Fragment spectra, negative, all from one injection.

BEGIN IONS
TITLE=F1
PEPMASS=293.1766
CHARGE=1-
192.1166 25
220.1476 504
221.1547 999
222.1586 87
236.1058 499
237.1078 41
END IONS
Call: Composition C17H25O4-; not identified further. Likely class: Prenol lipids. Elutes at 329 s.
Assigned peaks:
- 236.1058 C13H16O4-•
- 221.1547 C14H21O2- (C3H4O2 lost)
- 220.1476 C14H20O2-•

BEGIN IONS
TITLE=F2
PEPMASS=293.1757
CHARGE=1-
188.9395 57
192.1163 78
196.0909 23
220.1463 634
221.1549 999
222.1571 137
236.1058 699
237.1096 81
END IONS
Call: Composition C17H25O4-; not identified further. Likely class: Prenol lipids. Elutes at 331 s.
Assigned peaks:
- 236.1058 C13H16O4-•
- 221.1549 C14H21O2- (C3H4O2 lost)
- 220.1463 C14H20O2-•

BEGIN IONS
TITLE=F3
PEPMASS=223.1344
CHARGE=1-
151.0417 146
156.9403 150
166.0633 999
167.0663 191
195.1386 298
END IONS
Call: C13H19O3-; most likely C13H20O3 as [M-H]-. No structure assigned. Elutes at 386 s.
Assigned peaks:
- 195.1386 C12H19O2- (CO lost)
- 166.0633 C9H10O3-•

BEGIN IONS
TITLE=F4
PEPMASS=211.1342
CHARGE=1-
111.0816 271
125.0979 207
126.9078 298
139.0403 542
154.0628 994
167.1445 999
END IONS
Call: C12H19O3-; most likely C12H20O3 as [M-H]-. No structure assigned. Elutes at 410 s.
Assigned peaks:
- 167.1445 C11H19O- (CO2 lost)
- 154.0628 C8H10O3-•
- 139.0403 C7H7O3- (C5H12 lost)
- 125.0979 C8H13O- (C4H6O2 lost)
- 111.0816 C7H11O- (C5H8O2 lost)
Possible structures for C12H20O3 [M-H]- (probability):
- 2-tert-butyl-5,5-dimethyl-4-oxohex-2-enoic acid, CC(C)(C)C(=O)C=C(C(=O)O)C(C)(C)C: 0.06
- 3,3-bis(2-methylpropyl)oxolane-2,5-dione, CC(C)CC1(CC(C)C)CC(=O)OC1=O: 0.06
- 3,5-ditert-butyl-5-hydroxyfuran-2-one, CC(C)(C)C1=CC(O)(C(C)(C)C)OC1=O: 0.06
- 3,4-ditert-butyloxolane-2,5-dione, CC(C)(C)C1C(=O)OC(=O)C1C(C)(C)C: 0.03
- something else: 0.79

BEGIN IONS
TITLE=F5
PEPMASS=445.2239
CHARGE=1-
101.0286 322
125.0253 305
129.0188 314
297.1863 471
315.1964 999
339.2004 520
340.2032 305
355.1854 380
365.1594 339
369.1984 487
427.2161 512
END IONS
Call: Composition C25H33O7-; not identified further. Likely class: Prenol lipids. Elutes at 458 s.
Assigned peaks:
- 365.1594 C19H25O7- (C6H8 lost)
- 340.2032 C22H28O3-•
- 315.1964 C20H27O3- (C5H6O4 lost)
- 297.1863 C20H25O2- (C5H8O5 lost)
- 129.0188 C5H5O4-
- 125.0253 C6H5O3-
Possible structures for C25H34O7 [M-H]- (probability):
- Striatin C, CC(C)C1=C2C3C(O)C=C(C=O)C4C(OC5OCC(O)C(=O)C54O)C3(C)CCC2(C)CC1: 0.30
- 10-hydroxyerinacine S, CC(C)C1=C2C3C(O)CC4=C(O)C(=O)C5(O)COC6OC(C4C65O)C3(C)CCC2(C)CC1: 0.05
- something else: 0.65

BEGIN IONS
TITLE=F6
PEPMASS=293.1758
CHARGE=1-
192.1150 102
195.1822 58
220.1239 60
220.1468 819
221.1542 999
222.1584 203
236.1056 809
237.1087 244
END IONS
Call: Composition C17H25O4-; not identified further. Elutes at 824 s.
Assigned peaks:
- 236.1056 C13H16O4-•
- 221.1542 C14H21O2- (C3H4O2 lost)
- 220.1468 C14H20O2-•
- 192.1150 C12H16O2-•

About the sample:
Organism: Asparagopsis taxiformis
Acquired on: Bruker timsTOF
Time: Spring
Sampling year: 2022
Material: gametophyte thalli
Sample: chromatography: Reversed phase; Phenomenex Kinetex C18 (50 x 2.1mm,1.7um); fractiontype: B'
Data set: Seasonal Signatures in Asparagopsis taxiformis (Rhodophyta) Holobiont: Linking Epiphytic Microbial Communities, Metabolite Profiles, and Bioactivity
